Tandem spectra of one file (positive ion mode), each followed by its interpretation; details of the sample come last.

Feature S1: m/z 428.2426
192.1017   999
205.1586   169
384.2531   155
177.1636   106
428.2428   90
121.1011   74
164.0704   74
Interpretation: The ion is C25H34NO5+. Retention time: 5.7 min.
Assigned peaks: 121.1011 C9H13+; 164.0704 C9H10NO2+; 177.1636 C13H21+; 192.1017 C11H14NO2+; 205.1586 C14H21O+; 384.2531 C24H34NO3+ (CO2 lost); 428.2428 precursor

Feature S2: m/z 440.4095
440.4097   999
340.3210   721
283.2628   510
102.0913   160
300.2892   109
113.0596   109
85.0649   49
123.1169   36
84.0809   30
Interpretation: Ion C27H54NO3+, likely [M+H]+ of C27H53NO3; structure open. Class: Fatty Acyls. Retention time: 5.7 min.
Assigned peaks: 84.0809 C5H10N+; 85.0649 C5H9O+; 102.0913 C5H12NO+; 113.0596 C6H9O2+; 123.1169 C9H15+; 283.2628 C18H35O2+; 300.2892 C18H38NO2+; 340.3210 C21H42NO2+; 440.4097 precursor
Ranked candidates for C27H53NO3 [M+H]+: CCCCCCCCCCCCCCCC(=O)OCCN1C(C)(C)CC(O)CC1(C)C (in silico), p=20%; not listed, p=80%

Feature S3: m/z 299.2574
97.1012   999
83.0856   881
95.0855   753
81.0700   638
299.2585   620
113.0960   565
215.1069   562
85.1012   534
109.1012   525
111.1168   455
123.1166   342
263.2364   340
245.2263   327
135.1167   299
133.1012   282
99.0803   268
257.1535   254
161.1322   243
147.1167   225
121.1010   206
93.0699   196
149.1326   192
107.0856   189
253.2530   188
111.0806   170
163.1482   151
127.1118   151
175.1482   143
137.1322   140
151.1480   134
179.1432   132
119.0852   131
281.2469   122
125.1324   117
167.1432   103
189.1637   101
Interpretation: The ion is C18H35O3+. Retention time: 5.7 min.
Assigned peaks: 81.0700 C6H9+; 83.0856 C6H11+; 85.1012 C6H13+; 93.0699 C7H9+; 95.0855 C7H11+; 97.1012 C7H13+; 99.0803 C6H11O+; 107.0856 C8H11+; 109.1012 C8H13+; 111.0806 C7H11O+; 111.1168 C8H15+; 113.0960 C7H13O+; 119.0852 C9H11+; 121.1010 C9H13+; 123.1166 C9H15+; 125.1324 C9H17+; 127.1118 C8H15O+; 133.1012 C10H13+; 135.1167 C10H15+; 137.1322 C10H17+; 147.1167 C11H15+; 149.1326 C11H17+; 151.1480 C11H19+; 161.1322 C12H17+; 163.1482 C12H19+; 167.1432 C11H19O+; 245.2263 C18H29+ (3 H2O lost); 253.2530 C17H33O+ (CH2O2 lost); 263.2364 C18H31O+ (2 H2O lost); 281.2469 C18H33O2+ (H2O lost); 299.2585 precursor

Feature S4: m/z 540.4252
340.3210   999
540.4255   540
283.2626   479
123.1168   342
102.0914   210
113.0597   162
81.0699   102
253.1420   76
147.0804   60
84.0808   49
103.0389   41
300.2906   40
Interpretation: Ion C31H58NO6+, likely [M+H]+ of C31H57NO6; structure open. Class: Fatty Acyls. Retention time: 5.9 min.
Assigned peaks: 81.0699 C6H9+; 84.0808 C5H10N+; 102.0914 C5H12NO+; 103.0389 C4H7O3+; 113.0597 C6H9O2+; 123.1168 C9H15+; 147.0804 C10H11O+; 283.2626 C18H35O2+; 300.2906 C18H38NO2+; 340.3210 C21H42NO2+; 540.4255 precursor
Ranked candidates for C31H57NO6 [M+H]+: CCCCCCCCCCCCCCCC(=O)OCCN1C(C)(C)CC(OC(=O)CCC(=O)O)CC1(C)C (in silico), p=23%; not listed, p=77%

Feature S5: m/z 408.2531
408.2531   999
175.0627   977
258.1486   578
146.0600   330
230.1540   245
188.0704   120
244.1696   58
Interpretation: The ion is C26H34NO3+. Retention time: 5.9 min.
Assigned peaks: 146.0600 C9H8NO+; 175.0627 C10H9NO2+•; 188.0704 C11H10NO2+; 230.1540 C15H20NO+; 244.1696 C16H22NO+; 258.1486 C16H20NO2+; 408.2531 precursor

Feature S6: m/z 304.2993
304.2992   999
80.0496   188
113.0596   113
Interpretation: [M]+ of C21H38N: Cetylpyridinium, CCCCCCCCCCCCCCCC[n+]1ccccc1, or an isomer much like it. Class: Pyridines and derivatives. Retention time: 5.9 min.
Assigned peaks: 80.0496 C5H6N+; 304.2992 precursor
Ranked candidates for C21H38N [M]+: Cetylpyridinium, CCCCCCCCCCCCCCCC[n+]1ccccc1, p=90%; not listed, p=10%

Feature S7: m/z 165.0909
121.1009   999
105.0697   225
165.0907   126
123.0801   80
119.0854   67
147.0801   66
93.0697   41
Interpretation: The ion is C10H13O2+. Class: Benzene and substituted derivatives. Retention time: 5.9 min.
Assigned peaks: 93.0697 C7H9+ (C3H4O2 lost); 105.0697 C8H9+ (C2H4O2 lost); 119.0854 C9H11+ (CH2O2 lost); 121.1009 C9H13+ (CO2 lost); 123.0801 C8H11O+ (C2H2O lost); 147.0801 C10H11O+ (H2O lost); 165.0907 precursor

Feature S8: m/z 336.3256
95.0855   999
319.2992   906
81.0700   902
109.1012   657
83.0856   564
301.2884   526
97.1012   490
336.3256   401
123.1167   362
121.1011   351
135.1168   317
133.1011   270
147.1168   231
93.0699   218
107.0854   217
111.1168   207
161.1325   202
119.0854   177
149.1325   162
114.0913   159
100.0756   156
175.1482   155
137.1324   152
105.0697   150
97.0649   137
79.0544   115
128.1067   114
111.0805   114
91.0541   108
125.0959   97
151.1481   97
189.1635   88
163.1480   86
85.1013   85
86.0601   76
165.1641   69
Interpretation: Ion C22H42NO+, likely [M+H]+ of C22H41NO; structure open. Retention time: 5.9 min.
Assigned peaks: 79.0544 C6H7+; 81.0700 C6H9+; 83.0856 C6H11+; 85.1013 C6H13+; 86.0601 C4H8NO+; 91.0541 C7H7+; 93.0699 C7H9+; 95.0855 C7H11+; 97.0649 C6H9O+; 97.1012 C7H13+; 100.0756 C5H10NO+; 105.0697 C8H9+; 107.0854 C8H11+; 109.1012 C8H13+; 111.0805 C7H11O+; 111.1168 C8H15+; 114.0913 C6H12NO+; 119.0854 C9H11+; 121.1011 C9H13+; 123.1167 C9H15+; 125.0959 C8H13O+; 128.1067 C7H14NO+; 133.1011 C10H13+; 135.1168 C10H15+; 137.1324 C10H17+; 147.1168 C11H15+; 149.1325 C11H17+; 151.1481 C11H19+; 161.1325 C12H17+; 163.1480 C12H19+; 165.1641 C12H21+; 175.1482 C13H19+; 301.2884 C22H37+ (H2O + NH3 lost); 319.2992 C22H39O+ (NH3 lost); 336.3256 precursor

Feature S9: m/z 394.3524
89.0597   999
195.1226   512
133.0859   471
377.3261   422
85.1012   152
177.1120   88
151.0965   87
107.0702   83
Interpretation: Ion C21H48NO5+, likely [M+NH4]+ of C21H44O5; structure open. Class: Organooxygen compounds. Retention time: 6.1 min.
Assigned peaks: 85.1012 C6H13+; 107.0702 C4H11O3+; 151.0965 C6H15O4+; 195.1226 C8H19O5+; 377.3261 C21H45O5+ (NH3 lost)
Ranked candidates for C21H44O5 [M+NH4]+: 2-[2-[2-(2-tridecoxyethoxy)ethoxy]ethoxy]ethanol, CCCCCCCCCCCCCOCCOCCOCCOCCO, p=13%; 2-[2-[2-(2-tridecan-7-yloxyethoxy)ethoxy]ethoxy]ethanol, CCCCCCC(CCCCCC)OCCOCCOCCOCCO, p=6%; CCCCCCCCCCCC(C)OCCOCCOCCOCCO (in silico), p=4%; not listed, p=77%

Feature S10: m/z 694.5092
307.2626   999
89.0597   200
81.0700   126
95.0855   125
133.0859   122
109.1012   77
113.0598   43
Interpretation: Ion C36H72NO11+, likely [M+NH4]+ of C36H68O11; structure open. Class: Fatty Acyls. Retention time: 6.3 min.
Assigned peaks: 81.0700 C6H9+; 89.0597 C4H9O2+; 95.0855 C7H11+; 109.1012 C8H13+; 113.0598 C6H9O2+; 133.0859 C6H13O3+; 307.2626 C20H35O2+
Ranked candidates for C36H68O11 [M+NH4]+: CCCCCC=CCC=CCCCCCCCC(=O)OCCOCCOCCOCCOCCOCCOCCOCCOCCO (in silico), p=22%; not listed, p=78%

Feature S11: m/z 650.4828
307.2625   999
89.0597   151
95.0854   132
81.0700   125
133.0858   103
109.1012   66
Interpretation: Ion C34H68NO10+, likely [M+NH4]+ of C34H64O10; structure open. Class: Fatty Acyls. Retention time: 6.4 min.
Assigned peaks: 81.0700 C6H9+; 95.0854 C7H11+; 109.1012 C8H13+; 307.2625 C20H35O2+
Ranked candidates for C34H64O10 [M+NH4]+: CCCCCC=CCC=CCCCCCCCC(=O)OCCOCCOCCOCCOCCOCCOCCOCCO (in silico), p=19%; not listed, p=81%

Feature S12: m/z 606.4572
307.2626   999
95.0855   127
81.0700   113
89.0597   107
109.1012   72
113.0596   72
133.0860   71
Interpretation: Ion C32H64NO9+, likely [M+NH4]+ of C32H60O9; structure open. Class: Fatty Acyls. Retention time: 6.4 min.
Assigned peaks: 81.0700 C6H9+; 95.0855 C7H11+; 109.1012 C8H13+; 113.0596 C6H9O2+; 307.2626 C20H35O2+
Ranked candidates for C32H60O9 [M+NH4]+: CCCCCC=CCC=CCCCCCCCC(=O)OCCOCCOCCOCCOCCOCCOCCO (in silico), p=18%; not listed, p=82%

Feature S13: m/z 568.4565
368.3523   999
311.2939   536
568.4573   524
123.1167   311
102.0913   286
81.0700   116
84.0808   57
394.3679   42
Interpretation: The ion is C33H62NO6+. Class: Fatty Acyls. Retention time: 6.4 min.
Assigned peaks: 81.0700 C6H9+; 84.0808 C5H10N+; 102.0913 C5H12NO+; 123.1167 C9H15+; 311.2939 C20H39O2+; 368.3523 C23H46NO2+; 394.3679 C25H48NO2+; 568.4573 precursor

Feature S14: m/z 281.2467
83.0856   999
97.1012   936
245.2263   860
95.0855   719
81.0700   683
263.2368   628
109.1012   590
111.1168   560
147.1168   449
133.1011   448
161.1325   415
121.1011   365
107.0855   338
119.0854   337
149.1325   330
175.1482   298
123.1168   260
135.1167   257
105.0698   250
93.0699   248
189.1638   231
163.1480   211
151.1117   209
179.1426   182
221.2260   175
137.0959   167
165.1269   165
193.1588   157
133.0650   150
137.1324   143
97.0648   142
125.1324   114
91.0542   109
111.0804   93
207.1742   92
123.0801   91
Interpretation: The ion is C18H33O2+. Class: Fatty Acyls. Retention time: 6.4 min.
Assigned peaks: 81.0700 C6H9+; 83.0856 C6H11+; 91.0542 C7H7+; 93.0699 C7H9+; 95.0855 C7H11+; 97.0648 C6H9O+; 97.1012 C7H13+; 105.0698 C8H9+; 107.0855 C8H11+; 109.1012 C8H13+; 111.0804 C7H11O+; 111.1168 C8H15+; 119.0854 C9H11+; 121.1011 C9H13+; 123.0801 C8H11O+; 123.1168 C9H15+; 125.1324 C9H17+; 133.1011 C10H13+; 135.1167 C10H15+; 137.0959 C9H13O+; 137.1324 C10H17+; 147.1168 C11H15+; 149.1325 C11H17+; 151.1117 C10H15O+; 163.1480 C12H19+; 165.1269 C11H17O+; 179.1426 C12H19O+; 193.1588 C13H21O+ (C5H12O lost); 207.1742 C14H23O+ (C4H10O lost); 221.2260 C16H29+ (C2H4O2 lost); 245.2263 C18H29+ (2 H2O lost); 263.2368 C18H31O+ (H2O lost)

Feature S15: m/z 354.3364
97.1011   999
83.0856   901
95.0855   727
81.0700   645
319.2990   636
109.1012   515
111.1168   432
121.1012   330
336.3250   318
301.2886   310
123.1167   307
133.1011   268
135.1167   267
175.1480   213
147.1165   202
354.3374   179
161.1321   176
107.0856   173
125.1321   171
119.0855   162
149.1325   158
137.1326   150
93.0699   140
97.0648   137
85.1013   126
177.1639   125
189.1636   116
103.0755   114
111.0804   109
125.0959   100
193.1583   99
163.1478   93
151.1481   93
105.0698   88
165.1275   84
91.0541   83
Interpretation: The ion is C22H44NO2+. Retention time: 6.5 min.
Assigned peaks: 81.0700 C6H9+; 83.0856 C6H11+; 85.1013 C6H13+; 91.0541 C7H7+; 93.0699 C7H9+; 95.0855 C7H11+; 97.0648 C6H9O+; 97.1011 C7H13+; 103.0755 C5H11O2+; 105.0698 C8H9+; 107.0856 C8H11+; 109.1012 C8H13+; 111.0804 C7H11O+; 111.1168 C8H15+; 119.0855 C9H11+; 121.1012 C9H13+; 123.1167 C9H15+; 125.0959 C8H13O+; 125.1321 C9H17+; 133.1011 C10H13+; 135.1167 C10H15+; 137.1326 C10H17+; 147.1165 C11H15+; 149.1325 C11H17+; 151.1481 C11H19+; 161.1321 C12H17+; 163.1478 C12H19+; 165.1275 C11H17O+; 175.1480 C13H19+; 177.1639 C13H21+; 189.1636 C14H21+; 193.1583 C13H21O+; 301.2886 C22H37+ (2 H2O + NH3 lost); 319.2990 C22H39O+ (H2O + NH3 lost); 336.3250 C22H42NO+ (H2O lost); 354.3374 precursor

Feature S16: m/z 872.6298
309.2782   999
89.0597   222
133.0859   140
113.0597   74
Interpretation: Ion C44H90NO15+, likely [M+NH4]+ of C44H86O15; structure open. Retention time: 6.6 min.
Assigned peaks: 89.0597 C4H9O2+; 113.0597 C6H9O2+; 133.0859 C6H13O3+; 309.2782 C20H37O2+
Ranked candidates for C44H86O15 [M+NH4]+: CCCCCCCCC=CCCCCCCCC(=O)OCCOCCOCCOCCOCCOCCOCCOCCOCCOCCOCCOCCOCCO (in silico), p=20%; not listed, p=80%

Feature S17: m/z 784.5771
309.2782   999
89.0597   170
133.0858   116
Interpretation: Ion C40H82NO13+, likely [M+NH4]+ of C40H78O13; structure open. Retention time: 6.7 min.
Assigned peaks: 89.0597 C4H9O2+; 133.0858 C6H13O3+; 309.2782 C20H37O2+
Ranked candidates for C40H78O13 [M+NH4]+: CCCCCCCCC=CCCCCCCCC(=O)OCCOCCOCCOCCOCCOCCOCCOCCOCCOCCOCCO (in silico), p=20%; not listed, p=80%

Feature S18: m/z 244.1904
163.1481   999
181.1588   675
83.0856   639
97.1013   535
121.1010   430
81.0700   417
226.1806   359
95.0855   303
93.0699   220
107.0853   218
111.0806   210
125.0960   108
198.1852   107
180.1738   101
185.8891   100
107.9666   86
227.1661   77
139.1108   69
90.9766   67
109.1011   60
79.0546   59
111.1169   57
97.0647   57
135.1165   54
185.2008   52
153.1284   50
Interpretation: Ion C13H26NO3+, likely [M+H]+ of C13H25NO3; structure open. Class: Fatty Acyls. Retention time: 6.7 min.
Assigned peaks: 79.0546 C6H7+; 81.0700 C6H9+; 83.0856 C6H11+; 93.0699 C7H9+; 95.0855 C7H11+; 97.0647 C6H9O+; 97.1013 C7H13+; 107.0853 C8H11+; 109.1011 C8H13+; 111.0806 C7H11O+; 111.1169 C8H15+; 121.1010 C9H13+; 125.0960 C8H13O+; 135.1165 C10H15+; 139.1108 C9H15O+; 163.1481 C12H19+ (CH7NO3 lost); 180.1738 C12H22N+ (CH2O2 + H2O lost); 181.1588 C12H21O+ (CH5NO2 lost); 198.1852 C12H24NO+ (CH2O2 lost); 226.1806 C13H24NO2+ (H2O lost)
Ranked candidates for C13H25NO3 [M+H]+: 13-amino-13-oxotridecanoic acid, NC(=O)CCCCCCCCCCCC(=O)O (in silico), p=13%; not listed, p=87%

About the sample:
Organism: Homo sapiens
Acquired on: Q Exactive
This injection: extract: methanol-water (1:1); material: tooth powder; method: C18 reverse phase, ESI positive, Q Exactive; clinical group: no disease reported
Data set: phase2 1000 teeth
Keywords: Teeth, Stains
